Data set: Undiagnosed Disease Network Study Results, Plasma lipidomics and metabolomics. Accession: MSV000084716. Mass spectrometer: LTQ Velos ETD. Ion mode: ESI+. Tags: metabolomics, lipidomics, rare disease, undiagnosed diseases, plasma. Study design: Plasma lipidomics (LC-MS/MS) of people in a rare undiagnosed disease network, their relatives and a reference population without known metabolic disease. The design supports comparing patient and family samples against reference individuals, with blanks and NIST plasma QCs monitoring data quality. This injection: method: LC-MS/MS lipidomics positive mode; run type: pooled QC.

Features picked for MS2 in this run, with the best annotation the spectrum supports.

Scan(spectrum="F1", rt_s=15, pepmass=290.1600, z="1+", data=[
    (101.0597, 9.7, "C5H9O2+ loss of C8H15NO4"),
    (109.0644, 4.3, "C7H9O+ loss of C6H15NO5"),
    (111.0440, 6.3, "C6H7O2+ loss of C7H17NO4"),
    (127.0755, 23.5, "C7H11O2+ loss of C6H13NO4"),
    (139.1121, 7.6, "C9H15O+ loss of C4H9NO5"),
    (167.1069, 17.9, "C10H15O2+ loss of C3H9NO4"),
    (169.0862, 100.0, "C9H13O3+ loss of C4H11NO3"),
    (185.1175, 18.2, "C10H17O3+ loss of C3H7NO3"),
    (209.1173, 5.8, "C12H17O3+ loss of CH7NO3"),
    (227.1283, 44.4, "C12H19O4+ loss of CH5NO2"),
    (237.1125, 11.1, "C13H17O4+ loss of 2 H2O + NH3"),
    (255.1233, 10.3, "C13H19O5+ loss of H2O + NH3"),
    (273.1337, 21.2, "C13H21O6+ loss of NH3"),
    (290.1584, 16.2, "C13H24NO6+ precursor")
])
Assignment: The ion is C13H24NO6+.

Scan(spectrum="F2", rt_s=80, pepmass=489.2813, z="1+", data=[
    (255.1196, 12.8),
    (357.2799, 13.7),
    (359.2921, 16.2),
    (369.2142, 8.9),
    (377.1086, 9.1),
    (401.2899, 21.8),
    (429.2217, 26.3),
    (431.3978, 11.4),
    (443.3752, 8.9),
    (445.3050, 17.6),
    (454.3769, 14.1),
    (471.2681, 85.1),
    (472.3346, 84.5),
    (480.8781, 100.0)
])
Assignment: No annotation.

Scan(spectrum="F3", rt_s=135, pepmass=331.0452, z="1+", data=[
    (181.0651, 13.8, "C13H9O+ loss of C3H2O7"),
    (183.0444, 6.2, "C12H7O2+ loss of C4H4O6"),
    (199.0757, 6.4, "C13H11O2+ loss of C3O6"),
    (207.0443, 18.1),
    (213.0549, 3.2),
    (225.0550, 68.4, "C14H9O3+ loss of C2H2O5"),
    (227.0342, 4.6, "C13H7O4+ loss of C3H4O4"),
    (243.0655, 23.9, "C14H11O4+ loss of C2O4"),
    (251.0342, 17.7),
    (269.0449, 57.0, "C15H9O5+ loss of CH2O3"),
    (271.0237, 4.4),
    (287.0555, 100.0, "C15H11O6+ loss of CO2"),
    (305.0658, 3.8),
    (331.0452, 37.4, "C16H11O8+ precursor")
])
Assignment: The ion is best explained as C16H11O8+.

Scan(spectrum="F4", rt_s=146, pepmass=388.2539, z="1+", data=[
    (131.0705, 2.9),
    (133.0862, 100.0, "C6H13O3+ (*CCOCCOCCO)"),
    (177.1124, 28.5, "C8H17O4+ (*CCOCCOCCOCCO)"),
    (221.1389, 3.5),
    (283.1758, 3.7),
    (327.2024, 5.0, "C14H31O8+ (*OCCOCCOCCOCCOCCOCCOCCO)"),
    (371.2283, 19.9, "C16H35O9+ loss of NH3")
])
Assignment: [M+NH4]+ of C16H34O9: Octaethylene glycol, OCCOCCOCCOCCOCCOCCOCCOCCO. Likely class: Organooxygen compounds.
Structure candidates for C16H34O9 [M+NH4]+, most likely first: Octaethylene glycol, OCCOCCOCCOCCOCCOCCOCCOCCO 92%; not listed 8%

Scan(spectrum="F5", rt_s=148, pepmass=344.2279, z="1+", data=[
    (112.0995, 2.2),
    (131.0698, 2.5),
    (133.0862, 100.0, "C6H13O3+ (*CCOCCOCCO)"),
    (169.0850, 2.0),
    (177.1123, 27.0, "C8H17O4+ (*CCOCCOCCOCCO)"),
    (195.1225, 2.2),
    (221.1396, 3.2),
    (239.1499, 4.7, "C10H23O6+ (*OCCOCCOCCOCCOCCO)"),
    (256.0345, 4.8),
    (283.1756, 6.0, "C12H27O7+ (*OCCOCCOCCOCCOCCOCCO)"),
    (300.0230, 3.8),
    (327.2020, 32.0, "C14H31O8+ loss of NH3")
])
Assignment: [M+NH4]+ of C14H30O8: heptaethylene glycol, OCCOCCOCCOCCOCCOCCOCCO. Likely class: Organooxygen compounds.
Structure candidates for C14H30O8 [M+NH4]+, most likely first: heptaethylene glycol, OCCOCCOCCOCCOCCOCCOCCO 99%; not listed 1%

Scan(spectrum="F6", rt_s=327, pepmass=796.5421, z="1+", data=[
    (121.0649, 23.4, "C8H9O+"),
    (131.0705, 10.8, "C6H11O3+"),
    (133.0862, 100.0, "C6H13O3+"),
    (147.0807, 22.2, "C10H11O+"),
    (149.0963, 9.1, "C10H13O+"),
    (165.0914, 23.3, "C10H13O2+"),
    (175.0968, 6.2, "C8H15O4+"),
    (177.1125, 22.5, "C8H17O4+"),
    (191.1069, 7.1, "C12H15O2+"),
    (209.1176, 6.7, "C12H17O3+"),
    (233.1903, 75.0, "C16H25O+"),
    (259.2061, 9.0, "C18H27O+"),
    (275.2372, 5.2, "C19H31O+"),
    (277.2166, 91.2, "C18H29O2+")
])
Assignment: Likely formula C40H74O14 ([M+NH4]+, ion C40H78NO14+).
Structure candidates for C40H74O14 [M+NH4]+, most likely first: Triton X-100.13, CC(C)(C)CC(C)(C)c1ccc(OCCOCCOCCOCCOCCOCCOCCOCCOCCOCCOCCOCCOCCO)cc1 46%; CCCCCCCCc1ccc(OCCOCCOCCOCCOCCOCCOCCOCCOCCOCCOCCOCCOCCO)cc1 13%; not listed 41%

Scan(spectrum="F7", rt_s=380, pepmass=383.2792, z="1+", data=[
    (93.0697, 4.2, "C7H9+"),
    (121.0649, 100.0, "C8H9O+"),
    (123.0421, 2.4),
    (133.0862, 50.7),
    (147.0808, 10.8, "C10H11O+"),
    (165.0913, 90.9, "C10H13O2+"),
    (177.1124, 8.9),
    (183.1019, 7.1, "C10H15O3+"),
    (209.1175, 26.7, "C12H17O3+ loss of C10H22O2"),
    (227.1280, 6.0, "C12H19O4+ loss of C10H20O"),
    (233.1903, 17.1, "C16H25O+ loss of C6H14O4"),
    (271.1544, 87.8, "C14H23O5+ loss of C8H16"),
    (277.2166, 18.1, "C18H29O2+ loss of C4H10O3"),
    (365.3215, 2.4)
])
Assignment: The ion is C22H39O5+. Likely class: Benzene and substituted derivatives.

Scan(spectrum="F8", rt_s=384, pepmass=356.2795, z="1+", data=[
    (121.0649, 54.9, "C8H9O+"),
    (133.0862, 22.5),
    (139.0756, 9.1, "C8H11O2+"),
    (147.0807, 5.1, "C10H11O+"),
    (165.0913, 66.8, "C10H13O2+ loss of C10H25NO2"),
    (183.1026, 2.9),
    (209.1174, 5.6),
    (227.1282, 100.0, "C12H19O4+ loss of C8H19N")
])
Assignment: The ion is C20H38NO4+. Likely class: Benzene and substituted derivatives.

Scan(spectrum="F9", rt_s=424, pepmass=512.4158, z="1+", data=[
    (133.0862, 100.0, "C6H13O3+"),
    (177.1124, 27.8, "C8H17O4+"),
    (195.1232, 2.5),
    (221.1387, 3.6),
    (239.1494, 6.0, "C10H23O6+"),
    (283.1758, 6.6, "C12H27O7+"),
    (327.2018, 32.4, "C14H31O8+ loss of C12H27N")
])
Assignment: Likely formula C26H54O8 ([M+NH4]+, ion C26H58NO8+). Likely class: Organooxygen compounds.
Structure candidates for C26H54O8 [M+NH4]+, most likely first: Dodecylheptaglycol, CCCCCCCCCCCCOCCOCCOCCOCCOCCOCCOCCO 38%; CCCCCCCCCCC(C)OCCOCCOCCOCCOCCOCCOCCO (in silico) 4%; CCCCCCCC(CCCC)OCCOCCOCCOCCOCCOCCOCCO 4%; not listed 54%

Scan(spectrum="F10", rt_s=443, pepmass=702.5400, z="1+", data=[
    (131.0706, 5.4, "C6H11O3+"),
    (133.0863, 100.0, "C6H13O3+"),
    (175.0970, 3.2),
    (177.1125, 32.5, "C8H17O4+"),
    (221.1389, 6.3, "C10H21O5+"),
    (265.1659, 2.1),
    (459.2817, 2.2),
    (503.3074, 10.4, "C22H47O12+ loss of C13H29N")
])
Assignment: Likely formula C35H72O12 ([M+NH4]+, ion C35H76NO12+). Likely class: Organooxygen compounds.
Structure candidates for C35H72O12 [M+NH4]+, most likely first: CCCCCCCCCCCCCOCCOCCOCCOCCOCCOCCOCCOCCOCCOCCOCCO 26%; CC(C)CCCCCCCCCCOCCOCCOCCOCCOCCOCCOCCOCCOCCOCCOCCO 11%; not listed 63%

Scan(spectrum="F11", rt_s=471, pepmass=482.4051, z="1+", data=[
    (133.0862, 100.0),
    (151.0969, 2.4),
    (177.1125, 29.2),
    (195.1232, 9.5, "C8H19O5+"),
    (239.1496, 9.9, "C10H23O6+"),
    (283.1758, 59.4, "C12H27O7+ loss of C13H29N")
])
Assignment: Likely formula C25H52O7 ([M+NH4]+, ion C25H56NO7+). Likely class: Organooxygen compounds.
Structure candidates for C25H52O7 [M+NH4]+, most likely first: CCCCCCCCCCCCCOCCOCCOCCOCCOCCOCCO 24%; CCCCCCCCCCCC(C)OCCOCCOCCOCCOCCOCCO (in silico) 8%; not listed 68%

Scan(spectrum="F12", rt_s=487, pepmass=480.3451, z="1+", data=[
    (104.1070, 21.1, "C5H14NO+"),
    (125.0000, 1.8, "C2H6O4P+"),
    (181.0264, 6.0, "C5H10O5P+"),
    (184.0738, 8.0, "C5H15NO4P+"),
    (240.1000, 10.5, "C8H19NO5P+"),
    (339.2900, 7.6, "C21H39O3+ loss of C3H12NO3P"),
    (480.3458, 100.0, "C24H51NO6P+ precursor")
])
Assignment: Likely formula C24H50NO6P ([M+H]+, ion C24H51NO6P+). Likely class: Glycerophospholipids.

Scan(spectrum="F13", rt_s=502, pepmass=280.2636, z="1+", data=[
    (95.0855, 13.4, "C7H11+ loss of C11H23NO"),
    (109.1013, 14.5, "C8H13+ loss of C10H21NO"),
    (114.0915, 8.1, "C6H12NO+ loss of C12H22"),
    (123.1171, 12.0, "C9H15+ loss of C9H19NO"),
    (128.1073, 8.3, "C7H14NO+ loss of C11H20"),
    (135.1171, 8.5, "C10H15+ loss of C8H19NO"),
    (147.1173, 8.2, "C11H15+ loss of C7H19NO"),
    (149.1328, 9.6, "C11H17+ loss of C7H17NO"),
    (151.1485, 8.2, "C11H19+ loss of C7H15NO"),
    (163.1485, 8.2, "C12H19+ loss of C6H15NO"),
    (165.1642, 9.9, "C12H21+ loss of C6H13NO"),
    (245.2270, 63.6, "C18H29+ loss of H2O + NH3"),
    (263.2376, 87.6, "C18H31O+ loss of NH3"),
    (280.2639, 100.0, "C18H34NO+ precursor")
])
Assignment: The ion is C18H34NO+. Likely class: Fatty Acyls.

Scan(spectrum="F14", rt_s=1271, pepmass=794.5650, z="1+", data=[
    (95.0854, 3.5),
    (109.1012, 2.3),
    (119.0857, 2.1),
    (125.0001, 3.3),
    (131.0858, 2.5),
    (132.1385, 3.5),
    (184.0737, 100.0, "C5H15NO4P+"),
    (264.2690, 12.7, "C18H34N+"),
    (341.3061, 2.5),
    (356.2959, 2.1),
    (367.3217, 2.7),
    (653.5515, 47.2, "C43H73O4+ loss of C2H8NO4P")
])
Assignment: The ion is C45H81NO8P+. Likely class: Glycerophospholipids.

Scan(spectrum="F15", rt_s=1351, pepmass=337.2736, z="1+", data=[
    (93.0698, 5.8, "C7H9+"),
    (95.0854, 25.6, "C7H11+"),
    (97.1010, 7.2, "C7H13+"),
    (107.0856, 6.4, "C8H11+"),
    (109.1013, 17.5, "C8H13+"),
    (121.1013, 8.9, "C9H13+"),
    (123.1170, 11.5, "C9H15+"),
    (133.1013, 6.9, "C10H13+"),
    (135.1171, 6.5, "C10H15+"),
    (137.1328, 6.1, "C10H17+"),
    (147.1171, 6.5, "C11H15+ loss of C10H22O3"),
    (161.1328, 5.9, "C12H17+ loss of C9H20O3"),
    (263.2375, 14.3, "C18H31O+ loss of C3H6O2"),
    (337.2745, 100.0, "C21H37O3+ precursor")
])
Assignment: The ion is C21H37O3+.

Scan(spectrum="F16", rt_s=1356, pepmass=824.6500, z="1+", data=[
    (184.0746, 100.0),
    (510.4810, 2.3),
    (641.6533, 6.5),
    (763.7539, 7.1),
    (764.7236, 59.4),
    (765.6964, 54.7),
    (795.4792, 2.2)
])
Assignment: Lipid: PC O-40:4 (C48H90NO7P, [M+H]+).

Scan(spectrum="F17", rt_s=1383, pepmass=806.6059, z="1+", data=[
    (91.0541, 12.7, "C7H7+"),
    (93.0698, 10.1, "C7H9+"),
    (95.0854, 10.8, "C7H11+"),
    (105.0699, 11.6, "C8H9+"),
    (119.0857, 16.2, "C9H11+"),
    (121.1013, 11.8, "C9H13+"),
    (129.0549, 10.9, "C6H9O3+"),
    (133.1014, 13.1, "C10H13+"),
    (184.0737, 15.2, "C5H15NO4P+"),
    (203.1798, 18.6, "C15H23+"),
    (348.3632, 23.6, "C24H46N+"),
    (361.2743, 100.0, "C23H37O3+"),
    (387.2900, 46.5, "C25H39O3+"),
    (446.3401, 46.1, "C24H49NO4P+")
])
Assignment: The ion is C47H85NO7P+. Likely class: Glycerophospholipids.

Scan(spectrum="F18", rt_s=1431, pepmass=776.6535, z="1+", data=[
    (184.0742, 100.0, "C5H15NO4P+"),
    (652.6808, 14.8),
    (758.7470, 5.0),
    (759.6000, 5.5)
])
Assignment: Level 3: PC O-36:0 | C44H90NO7P | [M+H]+.

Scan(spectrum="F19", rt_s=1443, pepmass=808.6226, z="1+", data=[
    (91.0542, 9.8, "C7H7+"),
    (93.0698, 7.3, "C7H9+"),
    (95.0854, 9.0, "C7H11+"),
    (105.0699, 7.6, "C8H9+"),
    (107.0856, 6.9, "C8H11+"),
    (119.0857, 13.1, "C9H11+"),
    (121.1014, 7.4, "C9H13+"),
    (129.0549, 10.8, "C6H9O3+"),
    (133.1015, 10.5, "C10H13+"),
    (203.1799, 19.7, "C15H23+"),
    (269.2268, 8.6, "C20H29+"),
    (350.3788, 25.2, "C24H48N+"),
    (361.2745, 100.0, "C23H37O3+"),
    (448.3559, 45.3, "C24H51NO4P+")
])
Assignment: The ion is C47H87NO7P+. Likely class: Glycerophospholipids.

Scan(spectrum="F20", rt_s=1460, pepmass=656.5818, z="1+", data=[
    (95.0855, 14.5, "C7H11+"),
    (97.1011, 2.2),
    (109.1013, 14.9, "C8H13+"),
    (123.1171, 4.0),
    (165.1642, 3.4),
    (183.1748, 24.6, "C12H23O+"),
    (184.1780, 4.0),
    (257.2117, 2.3),
    (411.3476, 4.2, "C25H47O4+"),
    (439.3793, 100.0, "C27H51O4+"),
    (440.3827, 46.1),
    (467.4103, 3.6)
])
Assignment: Lipid: TG 36:0 (C39H74O6, [M+NH4]+). Only the total of carbons and double bonds is known.

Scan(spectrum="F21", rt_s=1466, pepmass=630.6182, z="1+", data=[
    (252.2694, 13.4, "C17H34N+"),
    (264.2690, 100.0, "C18H34N+"),
    (265.2725, 5.0),
    (282.2798, 21.0, "C18H36NO+"),
    (612.6094, 2.2)
])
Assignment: The ion is C42H80NO2+. Likely class: Sphingolipids.

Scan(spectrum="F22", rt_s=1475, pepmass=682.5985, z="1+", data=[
    (95.0854, 15.9, "C7H11+"),
    (109.1013, 13.6, "C8H13+"),
    (127.1119, 13.7, "C8H15O+"),
    (265.2530, 12.2, "C18H33O+"),
    (297.2794, 34.6, "C19H37O2+"),
    (311.2950, 46.2, "C20H39O2+"),
    (383.3165, 100.0, "C23H43O4+"),
    (409.3322, 20.9, "C25H45O4+"),
    (411.3475, 14.4, "C25H47O4+"),
    (437.3634, 30.1, "C27H49O4+"),
    (465.3949, 68.5, "C29H53O4+"),
    (493.4263, 34.0, "C31H57O4+ loss of C10H23NO2"),
    (521.4575, 52.1, "C33H61O4+ loss of C8H19NO2"),
    (549.4881, 18.8, "C35H65O4+ loss of C6H15NO2")
])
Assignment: triacylglycerol; TG 38:1; C41H76O6; [M+NH4]+. Sum composition; the individual chains are not resolved.

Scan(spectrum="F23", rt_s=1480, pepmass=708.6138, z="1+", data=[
    (95.0855, 23.3, "C7H11+"),
    (109.1013, 18.1, "C8H13+"),
    (123.1170, 9.5, "C9H15+"),
    (127.1120, 9.0, "C8H15O+"),
    (137.1328, 7.0, "C10H17+"),
    (155.1434, 12.7, "C10H19O+"),
    (183.1748, 11.6, "C12H23O+"),
    (263.2375, 13.6, "C18H31O+"),
    (409.3323, 9.0, "C25H45O4+"),
    (411.3476, 100.0, "C25H47O4+"),
    (463.3794, 34.4, "C29H51O4+"),
    (491.4107, 52.0, "C31H55O4+"),
    (519.4421, 47.9, "C33H59O4+ loss of C10H23NO2"),
    (547.4735, 25.8, "C35H63O4+ loss of C8H19NO2")
])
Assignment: triacylglycerol; TG 40:2; C43H78O6; [M+NH4]+. Sum composition; the individual chains are not resolved.

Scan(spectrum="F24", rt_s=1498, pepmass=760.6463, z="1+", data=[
    (95.0854, 13.0, "C7H11+"),
    (107.0856, 5.8, "C8H11+"),
    (109.1013, 15.9, "C8H13+"),
    (121.1013, 11.2, "C9H13+"),
    (127.1119, 18.4, "C8H15O+"),
    (135.1171, 10.1, "C10H15+"),
    (184.0737, 100.0),
    (261.2218, 11.5, "C18H29O+"),
    (263.2375, 8.5, "C18H31O+"),
    (265.2528, 6.7, "C18H33O+"),
    (461.3634, 39.3, "C29H49O4+"),
    (463.3792, 67.6, "C29H51O4+"),
    (465.3947, 54.2, "C29H53O4+"),
    (599.5045, 50.3, "C39H67O4+ loss of C8H19NO2")
])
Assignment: Lipid: TG 44:4 (C47H82O6, [M+NH4]+). Sum composition; the individual chains are not resolved.

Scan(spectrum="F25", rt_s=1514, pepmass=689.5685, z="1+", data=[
    (95.0854, 2.8, "C7H11+"),
    (109.1013, 2.7, "C8H13+"),
    (183.1747, 3.7, "C12H23O+"),
    (211.2063, 1.5, "C14H27O+"),
    (411.3476, 4.8, "C25H47O4+"),
    (433.3298, 3.0, "C25H46NaO4+"),
    (439.3790, 15.8, "C27H51O4+"),
    (461.3610, 10.1, "C27H50NaO4+"),
    (467.4100, 24.4),
    (468.4131, 1.2),
    (489.3925, 16.7, "C29H54NaO4+"),
    (495.4416, 5.0),
    (517.4241, 2.9, "C31H58NaO4+ loss of C10H20O2"),
    (689.5698, 100.0, "C41H78NaO6+ precursor")
])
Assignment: Tentative composition C41H78NaO6+.

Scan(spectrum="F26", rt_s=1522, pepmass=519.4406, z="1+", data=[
    (93.0697, 6.6, "C7H9+"),
    (95.0854, 53.6, "C7H11+"),
    (97.1011, 7.3, "C7H13+"),
    (107.0856, 7.2, "C8H11+"),
    (109.1012, 43.0, "C8H13+"),
    (121.1014, 9.9, "C9H13+"),
    (123.1170, 21.8, "C9H15+"),
    (135.1171, 7.8, "C10H15+"),
    (137.1327, 7.3, "C10H17+"),
    (163.1486, 6.7, "C12H19+"),
    (183.1748, 25.9, "C12H23O+"),
    (245.2270, 7.8, "C18H29+"),
    (263.2374, 25.3, "C18H31O+"),
    (519.4422, 100.0, "C33H59O4+ precursor")
])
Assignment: The ion is C33H59O4+. Likely class: Glycerolipids.

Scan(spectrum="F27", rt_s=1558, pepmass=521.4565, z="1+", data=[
    (95.0854, 43.4, "C7H11+"),
    (97.1010, 15.8, "C7H13+"),
    (107.0856, 5.6, "C8H11+"),
    (109.1012, 37.0, "C8H13+"),
    (111.1169, 6.0, "C8H15+"),
    (121.1012, 15.1, "C9H13+"),
    (123.1170, 12.0, "C9H15+"),
    (135.1171, 16.3, "C10H15+"),
    (149.1327, 8.2, "C11H17+"),
    (165.1640, 7.9, "C12H21+"),
    (183.1746, 23.2, "C12H23O+"),
    (247.2424, 9.2, "C18H31+"),
    (265.2529, 16.9, "C18H33O+"),
    (521.4574, 100.0, "C33H61O4+ precursor")
])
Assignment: The ion is C33H61O4+. Likely class: Glycerolipids.

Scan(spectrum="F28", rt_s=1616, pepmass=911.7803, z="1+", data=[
    (575.6486, 8.6, "C41H83+"),
    (576.6107, 12.8, "C39H78NO+"),
    (577.5696, 19.2),
    (588.5801, 16.7),
    (589.6183, 21.8),
    (590.6055, 19.2),
    (603.5704, 17.2),
    (613.5660, 10.4, "C40H73N2O2+"),
    (614.6435, 10.5),
    (625.6288, 8.1, "C44H81O+"),
    (637.6074, 9.8),
    (851.8367, 13.0),
    (893.7468, 100.0, "C57H99NO6+•"),
    (894.8433, 84.3)
])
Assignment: The ion is C57H103N2O6+. Another ion of the same compound would help confirm this.

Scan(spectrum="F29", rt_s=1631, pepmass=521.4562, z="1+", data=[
    (93.0698, 7.9, "C7H9+"),
    (95.0855, 64.4, "C7H11+"),
    (97.1011, 23.0, "C7H13+"),
    (107.0855, 7.7, "C8H11+"),
    (109.1013, 52.7, "C8H13+"),
    (111.1170, 10.4, "C8H15+"),
    (121.1014, 27.2, "C9H13+"),
    (123.1171, 20.8, "C9H15+"),
    (135.1171, 26.4, "C10H15+"),
    (149.1328, 12.3, "C11H17+"),
    (165.1641, 8.2, "C12H21+"),
    (183.1748, 20.5, "C12H23O+"),
    (265.2534, 14.7, "C18H33O+"),
    (521.4578, 100.0, "C33H61O4+ precursor")
])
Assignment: The ion is C33H61O4+. Likely class: Glycerolipids.

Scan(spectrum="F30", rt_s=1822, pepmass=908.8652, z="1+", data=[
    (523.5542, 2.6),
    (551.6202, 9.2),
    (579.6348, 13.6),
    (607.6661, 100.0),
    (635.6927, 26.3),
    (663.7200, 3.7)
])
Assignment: The ion is C57H114NO6+.
